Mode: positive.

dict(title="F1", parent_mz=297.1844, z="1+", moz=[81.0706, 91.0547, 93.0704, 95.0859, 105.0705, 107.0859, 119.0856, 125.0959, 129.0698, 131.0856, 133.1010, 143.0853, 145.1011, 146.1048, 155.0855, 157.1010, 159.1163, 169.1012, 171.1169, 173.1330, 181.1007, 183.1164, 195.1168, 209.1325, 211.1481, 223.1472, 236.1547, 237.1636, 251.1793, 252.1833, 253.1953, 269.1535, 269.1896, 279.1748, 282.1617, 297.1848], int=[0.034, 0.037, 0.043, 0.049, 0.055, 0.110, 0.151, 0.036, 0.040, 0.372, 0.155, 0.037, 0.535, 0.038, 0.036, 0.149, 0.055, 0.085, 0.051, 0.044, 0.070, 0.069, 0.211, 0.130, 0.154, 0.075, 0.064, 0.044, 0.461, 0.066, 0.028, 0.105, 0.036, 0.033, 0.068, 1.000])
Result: Ion formula C20H25O2+; adduct and structure open. Class: Prenol lipids. tR 3.9 min.
Fragment ions: 81.0706: C6H9+; 91.0547: C7H7+; 93.0704: C7H9+; 95.0859: C7H11+; 105.0705: C8H9+; 107.0859: C8H11+; 119.0856: C9H11+; 125.0959: C8H13O+; 129.0698: C10H9+; 131.0856: C10H11+; 133.1010: C10H13+; 143.0853: C11H11+; 145.1011: C11H13+; 155.0855: C12H11+; 157.1010: C12H13+; 159.1163: C12H15+; 169.1012: C13H13+; 171.1169: C13H15+; 173.1330: C13H17+; 181.1007: C14H13+; 183.1164: C14H15+; 195.1168: C15H15+; 209.1325: C16H17+ loss of C4H8O2; 211.1481: C16H19+ loss of C4H6O2; 237.1636: C18H21+ loss of C2H4O2; 251.1793: C19H23+ loss of CH2O2; 253.1953: C19H25+ loss of CO2; 269.1535: C18H21O2+ loss of C2H4; 269.1896: C19H25O+ loss of CO; 279.1748: C20H23O+ loss of H2O; 282.1617: C19H22O2+•; 297.1848: precursor

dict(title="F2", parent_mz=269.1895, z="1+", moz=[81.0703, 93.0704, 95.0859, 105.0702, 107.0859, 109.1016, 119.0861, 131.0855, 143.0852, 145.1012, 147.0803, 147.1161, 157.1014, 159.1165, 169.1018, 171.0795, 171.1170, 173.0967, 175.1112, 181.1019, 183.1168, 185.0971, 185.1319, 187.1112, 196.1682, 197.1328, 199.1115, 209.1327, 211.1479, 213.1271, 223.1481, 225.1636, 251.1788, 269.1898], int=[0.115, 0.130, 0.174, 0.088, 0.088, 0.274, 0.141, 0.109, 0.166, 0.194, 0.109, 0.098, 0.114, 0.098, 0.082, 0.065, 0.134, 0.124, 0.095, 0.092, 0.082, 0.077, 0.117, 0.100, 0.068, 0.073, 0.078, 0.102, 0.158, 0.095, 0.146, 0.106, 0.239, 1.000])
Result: Ion formula C19H25O+; adduct and structure open. tR 3.8 min.
Fragment ions: 81.0703: C6H9+; 93.0704: C7H9+; 95.0859: C7H11+; 105.0702: C8H9+; 107.0859: C8H11+; 109.1016: C8H13+; 119.0861: C9H11+; 131.0855: C10H11+; 143.0852: C11H11+; 145.1012: C11H13+; 147.0803: C10H11O+; 147.1161: C11H15+; 157.1014: C12H13+; 159.1165: C12H15+; 169.1018: C13H13+; 171.1170: C13H15+ loss of C6H10O; 173.0967: C12H13O+ loss of C7H12; 175.1112: C12H15O+ loss of C7H10; 181.1019: C14H13+ loss of C5H12O; 183.1168: C14H15+ loss of C5H10O; 185.0971: C13H13O+ loss of C6H12; 185.1319: C14H17+ loss of C5H8O; 187.1112: C13H15O+ loss of C6H10; 197.1328: C15H17+ loss of C4H8O; 199.1115: C14H15O+ loss of C5H10; 209.1327: C16H17+ loss of C3H8O; 211.1479: C16H19+ loss of C3H6O; 213.1271: C15H17O+ loss of C4H8; 223.1481: C17H19+ loss of C2H6O; 225.1636: C17H21+ loss of C2H4O; 251.1788: C19H23+ loss of H2O; 269.1898: precursor

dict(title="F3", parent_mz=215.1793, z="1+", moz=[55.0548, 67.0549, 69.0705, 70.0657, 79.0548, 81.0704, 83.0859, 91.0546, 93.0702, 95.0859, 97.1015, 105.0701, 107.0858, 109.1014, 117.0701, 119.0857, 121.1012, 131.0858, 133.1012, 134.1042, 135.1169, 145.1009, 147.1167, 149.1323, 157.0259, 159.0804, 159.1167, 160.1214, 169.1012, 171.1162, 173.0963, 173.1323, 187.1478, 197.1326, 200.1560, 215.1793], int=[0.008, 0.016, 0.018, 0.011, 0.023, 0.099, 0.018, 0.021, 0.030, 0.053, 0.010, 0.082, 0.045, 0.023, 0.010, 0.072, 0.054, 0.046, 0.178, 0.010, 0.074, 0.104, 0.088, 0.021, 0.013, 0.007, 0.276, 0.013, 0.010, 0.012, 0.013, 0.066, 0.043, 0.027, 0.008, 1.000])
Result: Ion formula C16H23+; adduct and structure open. tR 3.8 min.
Fragment ions: 67.0549: C5H7+; 69.0705: C5H9+; 79.0548: C6H7+; 81.0704: C6H9+; 83.0859: C6H11+; 91.0546: C7H7+; 93.0702: C7H9+; 95.0859: C7H11+; 105.0701: C8H9+; 107.0858: C8H11+; 109.1014: C8H13+; 119.0857: C9H11+ loss of C7H12; 121.1012: C9H13+ loss of C7H10; 131.0858: C10H11+ loss of C6H12; 133.1012: C10H13+ loss of C6H10; 135.1169: C10H15+ loss of C6H8; 145.1009: C11H13+ loss of C5H10; 147.1167: C11H15+ loss of C5H8; 149.1323: C11H17+ loss of C5H6; 159.1167: C12H15+ loss of C4H8; 171.1162: C13H15+ loss of C3H8; 173.1323: C13H17+ loss of C3H6; 187.1478: C14H19+ loss of C2H4; 215.1793: precursor

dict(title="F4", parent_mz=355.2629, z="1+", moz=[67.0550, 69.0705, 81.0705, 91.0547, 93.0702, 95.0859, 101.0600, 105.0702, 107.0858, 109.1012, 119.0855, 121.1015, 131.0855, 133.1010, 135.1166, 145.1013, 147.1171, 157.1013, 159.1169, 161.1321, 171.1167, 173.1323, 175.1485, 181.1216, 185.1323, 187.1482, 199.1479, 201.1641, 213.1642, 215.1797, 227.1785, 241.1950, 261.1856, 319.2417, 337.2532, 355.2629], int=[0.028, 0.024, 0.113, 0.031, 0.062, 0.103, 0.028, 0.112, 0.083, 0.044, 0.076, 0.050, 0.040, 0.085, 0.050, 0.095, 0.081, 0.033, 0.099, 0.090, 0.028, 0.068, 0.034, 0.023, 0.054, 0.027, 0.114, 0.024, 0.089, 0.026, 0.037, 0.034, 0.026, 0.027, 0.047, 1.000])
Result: Ion formula C24H35O2+; adduct and structure open. Class: Steroids and steroid derivatives. tR 3.8 min.
Fragment ions: 67.0550: C5H7+; 69.0705: C5H9+; 81.0705: C6H9+; 91.0547: C7H7+; 93.0702: C7H9+; 95.0859: C7H11+; 101.0600: C5H9O2+; 105.0702: C8H9+; 107.0858: C8H11+; 109.1012: C8H13+; 119.0855: C9H11+; 121.1015: C9H13+; 131.0855: C10H11+; 133.1010: C10H13+; 135.1166: C10H15+; 145.1013: C11H13+; 147.1171: C11H15+; 157.1013: C12H13+; 159.1169: C12H15+; 161.1321: C12H17+; 171.1167: C13H15+; 173.1323: C13H17+; 175.1485: C13H19+; 181.1216: C11H17O2+; 185.1323: C14H17+; 187.1482: C14H19+; 199.1479: C15H19+; 201.1641: C15H21+; 213.1642: C16H21+; 215.1797: C16H23+; 241.1950: C18H25+; 261.1856: C17H25O2+ loss of C7H10; 319.2417: C24H31+ loss of 2 H2O; 337.2532: C24H33O+ loss of H2O; 355.2629: precursor

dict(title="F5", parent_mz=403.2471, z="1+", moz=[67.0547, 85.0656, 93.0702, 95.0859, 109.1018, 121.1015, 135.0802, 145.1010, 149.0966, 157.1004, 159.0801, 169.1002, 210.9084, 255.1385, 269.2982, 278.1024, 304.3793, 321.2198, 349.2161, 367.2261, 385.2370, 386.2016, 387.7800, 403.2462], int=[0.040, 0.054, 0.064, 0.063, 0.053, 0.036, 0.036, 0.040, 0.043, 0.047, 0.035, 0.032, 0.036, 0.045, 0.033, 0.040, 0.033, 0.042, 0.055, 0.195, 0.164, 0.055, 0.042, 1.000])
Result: Ion formula C24H35O5+; adduct and structure open. Class: Steroids and steroid derivatives. tR 4.0 min.
Fragment ions: 67.0547: C5H7+; 85.0656: C5H9O+; 93.0702: C7H9+; 95.0859: C7H11+; 109.1018: C8H13+; 121.1015: C9H13+; 135.0802: C9H11O+; 145.1010: C11H13+; 149.0966: C10H13O+; 157.1004: C12H13+; 159.0801: C11H11O+; 255.1385: C17H19O2+; 349.2161: C24H29O2+ loss of 3 H2O; 367.2261: C24H31O3+ loss of 2 H2O; 385.2370: C24H33O4+ loss of H2O; 403.2462: precursor

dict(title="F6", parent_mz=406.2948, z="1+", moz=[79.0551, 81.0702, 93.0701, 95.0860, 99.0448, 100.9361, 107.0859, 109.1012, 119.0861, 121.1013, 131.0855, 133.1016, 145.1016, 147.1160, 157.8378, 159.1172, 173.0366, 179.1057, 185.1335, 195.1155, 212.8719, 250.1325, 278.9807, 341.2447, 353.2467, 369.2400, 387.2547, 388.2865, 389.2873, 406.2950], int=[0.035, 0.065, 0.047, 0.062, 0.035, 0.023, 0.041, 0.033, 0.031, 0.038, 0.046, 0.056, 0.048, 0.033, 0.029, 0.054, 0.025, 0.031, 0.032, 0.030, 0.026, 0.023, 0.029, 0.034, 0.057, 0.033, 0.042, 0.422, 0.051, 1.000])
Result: Ion formula C24H40NO4+; adduct and structure open. Class: Steroids and steroid derivatives. tR 3.8 min.
Fragment ions: 79.0551: C6H7+; 81.0702: C6H9+; 93.0701: C7H9+; 95.0860: C7H11+; 99.0448: C5H7O2+; 107.0859: C8H11+; 109.1012: C8H13+; 119.0861: C9H11+; 121.1013: C9H13+; 131.0855: C10H11+; 133.1016: C10H13+; 145.1016: C11H13+; 147.1160: C11H15+; 159.1172: C12H15+; 185.1335: C14H17+; 353.2467: C24H33O2+ loss of 2 H2O + NH3; 388.2865: C24H38NO3+ loss of H2O; 406.2950: precursor

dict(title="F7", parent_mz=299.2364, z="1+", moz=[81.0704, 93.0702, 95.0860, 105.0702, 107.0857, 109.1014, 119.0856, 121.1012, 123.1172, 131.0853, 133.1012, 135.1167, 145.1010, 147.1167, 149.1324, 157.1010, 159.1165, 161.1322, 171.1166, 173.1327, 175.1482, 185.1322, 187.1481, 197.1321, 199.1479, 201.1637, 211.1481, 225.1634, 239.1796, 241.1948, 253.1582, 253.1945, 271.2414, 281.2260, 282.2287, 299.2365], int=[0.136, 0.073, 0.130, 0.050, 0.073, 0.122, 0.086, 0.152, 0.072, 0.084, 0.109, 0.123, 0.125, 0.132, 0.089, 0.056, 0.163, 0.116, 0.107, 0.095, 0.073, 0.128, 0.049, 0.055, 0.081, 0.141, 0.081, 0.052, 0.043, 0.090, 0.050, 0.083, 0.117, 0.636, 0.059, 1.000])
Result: Ion formula C21H31O+; adduct and structure open. Class: Steroids and steroid derivatives. tR 4.0 min.
Fragment ions: 81.0704: C6H9+; 93.0702: C7H9+; 95.0860: C7H11+; 105.0702: C8H9+; 107.0857: C8H11+; 109.1014: C8H13+; 119.0856: C9H11+; 121.1012: C9H13+; 123.1172: C9H15+; 131.0853: C10H11+; 133.1012: C10H13+; 135.1167: C10H15+; 145.1010: C11H13+; 147.1167: C11H15+; 149.1324: C11H17+; 157.1010: C12H13+; 159.1165: C12H15+; 161.1322: C12H17+; 171.1166: C13H15+; 173.1327: C13H17+; 175.1482: C13H19+; 185.1322: C14H17+; 187.1481: C14H19+; 197.1321: C15H17+; 199.1479: C15H19+; 201.1637: C15H21+ loss of C6H10O; 211.1481: C16H19+ loss of C5H12O; 225.1634: C17H21+ loss of C4H10O; 239.1796: C18H23+ loss of C3H8O; 241.1948: C18H25+ loss of C3H6O; 253.1945: C19H25+ loss of C2H6O; 271.2414: C20H31+ loss of CO; 281.2260: C21H29+ loss of H2O; 299.2365: precursor

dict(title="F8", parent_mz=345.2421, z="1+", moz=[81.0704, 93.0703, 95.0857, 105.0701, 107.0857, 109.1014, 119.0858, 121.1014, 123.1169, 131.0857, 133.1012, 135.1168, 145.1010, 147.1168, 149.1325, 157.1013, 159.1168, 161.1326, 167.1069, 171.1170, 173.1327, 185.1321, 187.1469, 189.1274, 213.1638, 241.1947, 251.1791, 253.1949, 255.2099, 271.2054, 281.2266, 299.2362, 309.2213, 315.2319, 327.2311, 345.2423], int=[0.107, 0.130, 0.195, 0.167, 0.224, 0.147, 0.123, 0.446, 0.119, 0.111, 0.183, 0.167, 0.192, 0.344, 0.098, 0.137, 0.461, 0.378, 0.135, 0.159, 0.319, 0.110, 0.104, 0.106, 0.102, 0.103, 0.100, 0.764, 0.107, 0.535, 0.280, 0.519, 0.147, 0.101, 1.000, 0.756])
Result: Ion formula C22H33O3+; adduct and structure open. tR 3.9 min.
Candidates, with the chance of each: 17% Dinorhyocholic acid, CC(C(=O)O)C1CCC2C3C(O)C(O)C4CC(O)CCC4(C)C3CCC12C as [M+H-2H2O]+; 9% CC1C(=O)OC2CC3C4CCC5CC6OC6CC5(C)C4CCC3(C)C21 as [M+H]+; 7% CC1C(=O)OC2CC3C4CCC5CC(O)C(O)CC5(C)C4CCC3(C)C21 as [M+H-H2O]+; 4% CC(C(=O)O)C1CCC2C3CC(=O)C45CC4CCC5(C)C3CCC12C as [M+H]+; 4% CC1C(=O)OC2CC3C4CCC5CC(=O)CCC5(C)C4CCC3(C)C21 as [M+H]+; 59% none of these
Fragment ions: 81.0704: C6H9+; 93.0703: C7H9+; 95.0857: C7H11+; 105.0701: C8H9+; 107.0857: C8H11+; 109.1014: C8H13+; 119.0858: C9H11+; 121.1014: C9H13+; 123.1169: C9H15+; 131.0857: C10H11+; 133.1012: C10H13+; 135.1168: C10H15+; 145.1010: C11H13+; 147.1168: C11H15+; 149.1325: C11H17+; 157.1013: C12H13+; 159.1168: C12H15+; 161.1326: C12H17+; 167.1069: C10H15O2+; 171.1170: C13H15+; 173.1327: C13H17+; 185.1321: C14H17+; 189.1274: C13H17O+; 213.1638: C16H21+; 241.1947: C18H25+; 251.1791: C19H23+ loss of C3H10O3; 253.1949: C19H25+ loss of C3H8O3; 271.2054: C19H27O+ loss of C3H6O2; 281.2266: C21H29+ loss of CH2O2 + H2O; 299.2362: C21H31O+ loss of CH2O2; 309.2213: C22H29O+ loss of 2 H2O; 315.2319: C21H31O2+ loss of CH2O; 327.2311: C22H31O2+ loss of H2O; 345.2423: precursor

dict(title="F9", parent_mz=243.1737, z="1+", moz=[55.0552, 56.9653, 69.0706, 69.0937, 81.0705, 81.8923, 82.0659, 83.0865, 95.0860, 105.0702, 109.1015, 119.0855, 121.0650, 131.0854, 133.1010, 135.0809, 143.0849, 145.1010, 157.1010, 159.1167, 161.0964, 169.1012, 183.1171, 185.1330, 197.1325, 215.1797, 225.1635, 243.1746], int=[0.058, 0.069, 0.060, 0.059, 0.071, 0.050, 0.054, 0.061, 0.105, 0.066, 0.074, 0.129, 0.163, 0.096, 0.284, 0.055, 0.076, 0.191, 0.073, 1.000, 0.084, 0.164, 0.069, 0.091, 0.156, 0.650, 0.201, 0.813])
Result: Ion formula C17H23O+; adduct and structure open. tR 3.9 min.
Fragment ions: 55.0552: C4H7+; 69.0706: C5H9+; 81.0705: C6H9+; 83.0865: C6H11+; 95.0860: C7H11+; 105.0702: C8H9+; 109.1015: C8H13+; 119.0855: C9H11+; 121.0650: C8H9O+; 131.0854: C10H11+; 133.1010: C10H13+; 135.0809: C9H11O+; 143.0849: C11H11+; 145.1010: C11H13+ loss of C6H10O; 157.1010: C12H13+ loss of C5H10O; 159.1167: C12H15+ loss of C5H8O; 161.0964: C11H13O+ loss of C6H10; 169.1012: C13H13+ loss of C4H10O; 183.1171: C14H15+ loss of C3H8O; 185.1330: C14H17+ loss of C3H6O; 197.1325: C15H17+ loss of C2H6O; 215.1797: C16H23+ loss of CO; 225.1635: C17H21+ loss of H2O; 243.1746: precursor

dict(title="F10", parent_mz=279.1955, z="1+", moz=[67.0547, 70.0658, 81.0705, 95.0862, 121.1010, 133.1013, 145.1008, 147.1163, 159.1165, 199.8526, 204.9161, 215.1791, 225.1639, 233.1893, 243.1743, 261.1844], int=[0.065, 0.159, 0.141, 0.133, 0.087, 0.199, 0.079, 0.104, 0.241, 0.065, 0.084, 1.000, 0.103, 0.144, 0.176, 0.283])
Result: Formula only (level 4): ion C17H27O3+; adduct uncertain. tR 3.9 min.
Fragment ions: 67.0547: C5H7+; 81.0705: C6H9+; 95.0862: C7H11+; 121.1010: C9H13+; 133.1013: C10H13+; 145.1008: C11H13+; 147.1163: C11H15+; 159.1165: C12H15+; 215.1791: C16H23+ loss of CH2O2 + H2O; 225.1639: C17H21+ loss of 3 H2O; 233.1893: C16H25O+ loss of CH2O2; 243.1743: C17H23O+ loss of 2 H2O; 261.1844: C17H25O2+ loss of H2O

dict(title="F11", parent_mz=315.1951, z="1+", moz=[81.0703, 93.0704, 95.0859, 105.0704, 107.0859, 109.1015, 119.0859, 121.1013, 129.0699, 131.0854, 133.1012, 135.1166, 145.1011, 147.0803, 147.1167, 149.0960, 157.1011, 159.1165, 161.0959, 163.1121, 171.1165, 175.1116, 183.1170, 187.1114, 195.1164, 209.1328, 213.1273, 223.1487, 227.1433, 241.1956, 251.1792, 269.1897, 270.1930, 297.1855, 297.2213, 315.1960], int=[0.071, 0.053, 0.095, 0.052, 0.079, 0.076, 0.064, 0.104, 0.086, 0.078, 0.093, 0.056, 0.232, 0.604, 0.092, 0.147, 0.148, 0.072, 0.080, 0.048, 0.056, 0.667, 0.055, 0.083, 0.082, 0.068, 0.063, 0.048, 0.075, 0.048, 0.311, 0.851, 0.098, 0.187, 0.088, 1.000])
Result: Ion formula C20H27O3+; adduct and structure open. tR 4.0 min.
Fragment ions: 81.0703: C6H9+; 93.0704: C7H9+; 95.0859: C7H11+; 105.0704: C8H9+; 107.0859: C8H11+; 109.1015: C8H13+; 119.0859: C9H11+; 121.1013: C9H13+; 129.0699: C10H9+; 131.0854: C10H11+; 133.1012: C10H13+; 135.1166: C10H15+; 145.1011: C11H13+; 147.0803: C10H11O+; 147.1167: C11H15+; 149.0960: C10H13O+; 157.1011: C12H13+; 159.1165: C12H15+; 161.0959: C11H13O+; 163.1121: C11H15O+; 171.1165: C13H15+; 175.1116: C12H15O+; 183.1170: C14H15+; 187.1114: C13H15O+; 195.1164: C15H15+; 209.1328: C16H17+; 213.1273: C15H17O+; 223.1487: C17H19+ loss of C3H8O3; 227.1433: C16H19O+ loss of C4H8O2; 241.1956: C18H25+ loss of C2H2O3; 251.1792: C19H23+ loss of CH2O2 + H2O; 269.1897: C19H25O+ loss of CH2O2; 297.1855: C20H25O2+ loss of H2O; 315.1960: precursor

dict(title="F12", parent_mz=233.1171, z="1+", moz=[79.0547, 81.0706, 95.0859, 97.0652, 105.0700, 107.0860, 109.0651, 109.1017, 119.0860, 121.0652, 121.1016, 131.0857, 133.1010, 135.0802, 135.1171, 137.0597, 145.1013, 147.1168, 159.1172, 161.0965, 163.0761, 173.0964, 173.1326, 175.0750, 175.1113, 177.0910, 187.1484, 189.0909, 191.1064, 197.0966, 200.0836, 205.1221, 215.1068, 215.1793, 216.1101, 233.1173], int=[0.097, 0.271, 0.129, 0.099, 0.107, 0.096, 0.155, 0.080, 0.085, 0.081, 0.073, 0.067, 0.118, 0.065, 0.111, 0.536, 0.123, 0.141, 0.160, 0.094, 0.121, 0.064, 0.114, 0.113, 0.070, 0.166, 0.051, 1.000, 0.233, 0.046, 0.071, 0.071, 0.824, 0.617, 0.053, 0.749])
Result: Ion formula C14H17O3+; adduct and structure open. tR 3.9 min.
Candidates for C14H18O4 [M+H-H2O]+, with the chance of each: 15% delta-CEHC, Cc1cc(O)cc2c1OC(C)(CCC(=O)O)CC2; 85% none of these
Fragment ions: 79.0547: C6H7+; 81.0706: C6H9+; 95.0859: C7H11+; 97.0652: C6H9O+; 105.0700: C8H9+; 107.0860: C8H11+; 109.0651: C7H9O+; 109.1017: C8H13+; 119.0860: C9H11+; 121.0652: C8H9O+; 121.1016: C9H13+; 131.0857: C10H11+; 133.1010: C10H13+; 135.0802: C9H11O+ loss of C5H6O2; 135.1171: C10H15+ loss of C4H2O3; 137.0597: C8H9O2+ loss of C6H8O; 145.1013: C11H13+ loss of C3H4O3; 147.1168: C11H15+ loss of C3H2O3; 159.1172: C12H15+ loss of C2H2O3; 161.0965: C11H13O+ loss of C3H4O2; 163.0761: C10H11O2+ loss of C4H6O; 173.0964: C12H13O+ loss of C2H4O2; 175.0750: C11H11O2+ loss of C3H6O; 175.1113: C12H15O+ loss of C2H2O2; 177.0910: C11H13O2+ loss of C3H4O; 189.0909: C12H13O2+ loss of C2H4O; 191.1064: C12H15O2+ loss of C2H2O; 197.0966: C14H13O+ loss of 2 H2O; 205.1221: C13H17O2+ loss of CO; 215.1068: C14H15O2+ loss of H2O; 233.1173: precursor

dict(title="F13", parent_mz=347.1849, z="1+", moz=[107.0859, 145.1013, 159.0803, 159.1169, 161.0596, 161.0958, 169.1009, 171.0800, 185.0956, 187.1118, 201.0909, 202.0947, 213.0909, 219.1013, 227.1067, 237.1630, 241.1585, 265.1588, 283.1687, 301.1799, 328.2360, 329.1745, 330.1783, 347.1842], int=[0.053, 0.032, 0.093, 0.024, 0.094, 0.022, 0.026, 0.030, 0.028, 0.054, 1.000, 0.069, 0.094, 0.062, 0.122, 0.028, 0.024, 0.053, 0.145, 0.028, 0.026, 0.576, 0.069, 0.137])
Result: Ion formula C20H27O5+; adduct and structure open. Class: Prenol lipids. tR 4.0 min.
Fragment ions: 107.0859: C8H11+; 159.0803: C11H11O+; 161.0596: C10H9O2+; 187.1118: C13H15O+; 201.0909: C13H13O2+; 213.0909: C14H13O2+; 219.1013: C13H15O3+; 227.1067: C15H15O2+; 265.1588: C19H21O+ loss of CH6O4; 283.1687: C19H23O2+ loss of CH2O2 + H2O; 329.1745: C20H25O4+ loss of H2O; 347.1842: precursor

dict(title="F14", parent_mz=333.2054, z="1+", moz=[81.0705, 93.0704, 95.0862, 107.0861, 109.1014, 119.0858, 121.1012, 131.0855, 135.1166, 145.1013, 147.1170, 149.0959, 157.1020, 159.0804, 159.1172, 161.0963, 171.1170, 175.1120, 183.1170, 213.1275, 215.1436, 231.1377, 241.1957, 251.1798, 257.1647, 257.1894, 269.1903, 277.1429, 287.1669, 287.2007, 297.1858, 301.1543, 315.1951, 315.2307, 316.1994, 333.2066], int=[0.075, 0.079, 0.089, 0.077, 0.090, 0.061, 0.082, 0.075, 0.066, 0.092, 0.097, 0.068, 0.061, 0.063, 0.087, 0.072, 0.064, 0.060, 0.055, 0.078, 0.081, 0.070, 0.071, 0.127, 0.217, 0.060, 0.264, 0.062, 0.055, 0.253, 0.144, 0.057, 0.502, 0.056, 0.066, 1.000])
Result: Ion C20H29O4+, likely [M+H]+ of C20H28O4; structure open. tR 3.9 min.
Candidates for C20H28O4 [M+H]+, with the chance of each: 6% C=C1C(=O)C23CCC4C(C)(C(=O)O)CCCC4(C)C2C(O)CC1C3; 5% C=C1C(=O)C23CCC4C(C)(C(=O)O)CCCC4(C)C2CCC1(O)C3; 4% CC1(C(=O)O)CCCC2(C)C1CCC13CC(CCC12)C1(CO1)C3=O; 85% none of these
Fragment ions: 81.0705: C6H9+; 93.0704: C7H9+; 95.0862: C7H11+; 107.0861: C8H11+; 109.1014: C8H13+; 119.0858: C9H11+; 121.1012: C9H13+; 131.0855: C10H11+; 135.1166: C10H15+; 145.1013: C11H13+; 147.1170: C11H15+; 149.0959: C10H13O+; 157.1020: C12H13+; 159.0804: C11H11O+; 159.1172: C12H15+; 161.0963: C11H13O+; 171.1170: C13H15+; 175.1120: C12H15O+; 183.1170: C14H15+; 213.1275: C15H17O+; 215.1436: C15H19O+; 231.1377: C15H19O2+; 241.1957: C18H25+ loss of C2H4O4; 251.1798: C19H23+ loss of CH6O4; 257.1894: C18H25O+ loss of C2H4O3; 269.1903: C19H25O+ loss of CH2O2 + H2O; 277.1429: C16H21O4+ loss of C4H8; 287.2007: C19H27O2+ loss of CH2O2; 297.1858: C20H25O2+ loss of 2 H2O; 315.1951: C20H27O3+ loss of H2O; 333.2066: precursor

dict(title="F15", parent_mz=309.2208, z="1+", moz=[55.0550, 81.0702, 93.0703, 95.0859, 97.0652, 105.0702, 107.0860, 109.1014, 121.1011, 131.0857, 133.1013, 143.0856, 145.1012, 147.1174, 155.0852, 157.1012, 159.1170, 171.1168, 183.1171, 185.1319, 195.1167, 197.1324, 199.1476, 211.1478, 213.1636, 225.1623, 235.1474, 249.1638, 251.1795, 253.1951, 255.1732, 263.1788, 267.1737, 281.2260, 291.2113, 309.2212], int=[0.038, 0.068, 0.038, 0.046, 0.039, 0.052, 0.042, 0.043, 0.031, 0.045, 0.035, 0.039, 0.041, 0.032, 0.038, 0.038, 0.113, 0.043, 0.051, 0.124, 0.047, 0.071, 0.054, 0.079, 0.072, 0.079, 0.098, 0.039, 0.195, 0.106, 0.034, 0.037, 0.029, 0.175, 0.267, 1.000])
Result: Ion formula C22H29O+; adduct and structure open. tR 4.0 min.
Fragment ions: 55.0550: C4H7+; 81.0702: C6H9+; 93.0703: C7H9+; 95.0859: C7H11+; 97.0652: C6H9O+; 105.0702: C8H9+; 107.0860: C8H11+; 109.1014: C8H13+; 121.1011: C9H13+; 131.0857: C10H11+; 133.1013: C10H13+; 143.0856: C11H11+; 145.1012: C11H13+; 147.1174: C11H15+; 155.0852: C12H11+; 157.1012: C12H13+; 159.1170: C12H15+; 171.1168: C13H15+; 183.1171: C14H15+; 185.1319: C14H17+; 195.1167: C15H15+; 197.1324: C15H17+; 199.1476: C15H19+; 211.1478: C16H19+ loss of C6H10O; 213.1636: C16H21+ loss of C6H8O; 235.1474: C18H19+ loss of C4H10O; 249.1638: C19H21+ loss of C3H8O; 251.1795: C19H23+ loss of C3H6O; 253.1951: C19H25+ loss of C3H4O; 263.1788: C20H23+ loss of C2H6O; 267.1737: C19H23O+ loss of C3H6; 281.2260: C21H29+ loss of CO; 291.2113: C22H27+ loss of H2O; 309.2212: precursor

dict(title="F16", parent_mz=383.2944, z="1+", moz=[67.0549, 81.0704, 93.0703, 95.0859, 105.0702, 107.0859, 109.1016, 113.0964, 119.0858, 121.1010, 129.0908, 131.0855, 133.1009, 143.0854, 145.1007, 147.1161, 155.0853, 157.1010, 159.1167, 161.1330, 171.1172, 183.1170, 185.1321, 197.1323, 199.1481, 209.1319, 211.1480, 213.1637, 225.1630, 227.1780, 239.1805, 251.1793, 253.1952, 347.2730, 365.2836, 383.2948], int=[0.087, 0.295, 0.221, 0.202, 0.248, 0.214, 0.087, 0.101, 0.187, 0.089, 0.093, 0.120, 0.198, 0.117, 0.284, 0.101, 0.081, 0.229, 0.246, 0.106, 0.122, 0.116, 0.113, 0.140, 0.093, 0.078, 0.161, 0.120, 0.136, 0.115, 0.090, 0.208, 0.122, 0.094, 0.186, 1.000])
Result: Ion formula C26H39O2+; adduct and structure open. Class: Steroids and steroid derivatives. tR 3.9 min.
Fragment ions: 67.0549: C5H7+; 81.0704: C6H9+; 93.0703: C7H9+; 95.0859: C7H11+; 105.0702: C8H9+; 107.0859: C8H11+; 109.1016: C8H13+; 113.0964: C7H13O+; 119.0858: C9H11+; 121.1010: C9H13+; 129.0908: C7H13O2+; 131.0855: C10H11+; 133.1009: C10H13+; 143.0854: C11H11+; 145.1007: C11H13+; 147.1161: C11H15+; 155.0853: C12H11+; 157.1010: C12H13+; 159.1167: C12H15+; 161.1330: C12H17+; 171.1172: C13H15+; 183.1170: C14H15+; 185.1321: C14H17+; 197.1323: C15H17+; 199.1481: C15H19+; 209.1319: C16H17+; 211.1480: C16H19+; 213.1637: C16H21+; 239.1805: C18H23+; 251.1793: C19H23+; 253.1952: C19H25+; 347.2730: C26H35+ loss of 2 H2O; 365.2836: C26H37O+ loss of H2O; 383.2948: precursor

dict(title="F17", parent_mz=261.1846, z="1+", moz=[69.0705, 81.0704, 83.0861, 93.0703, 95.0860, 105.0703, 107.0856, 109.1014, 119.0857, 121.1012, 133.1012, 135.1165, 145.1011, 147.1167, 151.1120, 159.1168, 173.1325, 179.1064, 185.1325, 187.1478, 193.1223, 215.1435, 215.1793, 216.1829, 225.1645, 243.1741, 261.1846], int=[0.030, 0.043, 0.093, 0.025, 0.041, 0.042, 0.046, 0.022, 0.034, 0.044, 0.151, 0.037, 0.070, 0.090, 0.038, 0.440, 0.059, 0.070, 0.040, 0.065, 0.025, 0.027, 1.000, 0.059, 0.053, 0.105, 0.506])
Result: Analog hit: (5xi,9xi,13alpha)-Pimara-7,15-dien-18-oic acid | C=CC1(C)CCC2C(=CCC3C(C)(C(=O)O)CCCC23C)C1 | [M+H]+ | delta -42.0470 | -C3H6. That gives C17H24O2 ([M+H]+). Treat the relationship as a lead only. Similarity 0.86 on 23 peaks. tR 3.8 min.
Fragment ions: 81.0704: C6H9+; 83.0861: C6H11+; 93.0703: C7H9+; 95.0860: C7H11+; 105.0703: C8H9+; 107.0856: C8H11+; 109.1014: C8H13+; 119.0857: C9H11+; 121.1012: C9H13+; 133.1012: C10H13+; 135.1165: C10H15+; 145.1011: C11H13+; 147.1167: C11H15+; 151.1120: C10H15O+; 159.1168: C12H15+; 173.1325: C13H17+ loss of C4H8O2; 179.1064: C11H15O2+ loss of C6H10; 185.1325: C14H17+ loss of C3H8O2; 187.1478: C14H19+ loss of C3H6O2; 193.1223: C12H17O2+ loss of C5H8; 215.1793: C16H23+ loss of CH2O2; 225.1645: C17H21+ loss of 2 H2O; 243.1741: C17H23O+ loss of H2O; 261.1846: precursor

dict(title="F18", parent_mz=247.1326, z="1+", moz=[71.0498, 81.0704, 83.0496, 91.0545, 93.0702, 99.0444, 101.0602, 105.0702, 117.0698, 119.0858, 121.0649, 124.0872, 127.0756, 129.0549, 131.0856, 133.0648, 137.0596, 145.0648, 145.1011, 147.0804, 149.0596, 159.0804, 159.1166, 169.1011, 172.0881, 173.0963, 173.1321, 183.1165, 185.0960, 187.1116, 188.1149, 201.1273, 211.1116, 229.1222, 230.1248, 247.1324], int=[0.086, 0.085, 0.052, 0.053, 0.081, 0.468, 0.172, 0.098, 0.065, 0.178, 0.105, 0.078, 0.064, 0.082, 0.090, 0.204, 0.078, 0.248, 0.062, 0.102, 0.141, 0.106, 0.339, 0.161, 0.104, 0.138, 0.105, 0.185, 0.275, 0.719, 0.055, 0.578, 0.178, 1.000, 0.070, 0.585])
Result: Ion formula C15H19O3+; adduct and structure open. tR 4.0 min.
Fragment ions: 71.0498: C4H7O+; 81.0704: C6H9+; 83.0496: C5H7O+; 91.0545: C7H7+; 93.0702: C7H9+; 99.0444: C5H7O2+; 101.0602: C5H9O2+; 105.0702: C8H9+; 117.0698: C9H9+; 119.0858: C9H11+; 121.0649: C8H9O+; 127.0756: C7H11O2+; 129.0549: C6H9O3+; 131.0856: C10H11+; 133.0648: C9H9O+; 137.0596: C8H9O2+; 145.0648: C10H9O+; 145.1011: C11H13+; 147.0804: C10H11O+; 149.0596: C9H9O2+ loss of C6H10O; 159.0804: C11H11O+ loss of C4H8O2; 159.1166: C12H15+ loss of C3H4O3; 169.1011: C13H13+ loss of C2H6O3; 172.0881: C12H12O+•; 173.0963: C12H13O+ loss of C3H6O2; 173.1321: C13H17+ loss of C2H2O3; 183.1165: C14H15+ loss of CH2O2 + H2O; 185.0960: C13H13O+ loss of C2H6O2; 187.1116: C13H15O+ loss of C2H4O2; 201.1273: C14H17O+ loss of CH2O2; 211.1116: C15H15O+ loss of 2 H2O; 229.1222: C15H17O2+ loss of H2O; 247.1324: precursor

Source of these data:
Organism: Rattus norvegicus
Mass spectrometer: Q Exactive
Extract: methanol-water methanol-water (1:1)
Material: feces
Time: time point 2
Latitude and longitude as deposited: 42.06 N, 87.67 W
Strain: Sprague Dawley
Method: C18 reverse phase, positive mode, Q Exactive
Treatment: prebiotic diet (GOS and polydextrose)
Data set: ONR Primary - Stool and Plasma
Tags: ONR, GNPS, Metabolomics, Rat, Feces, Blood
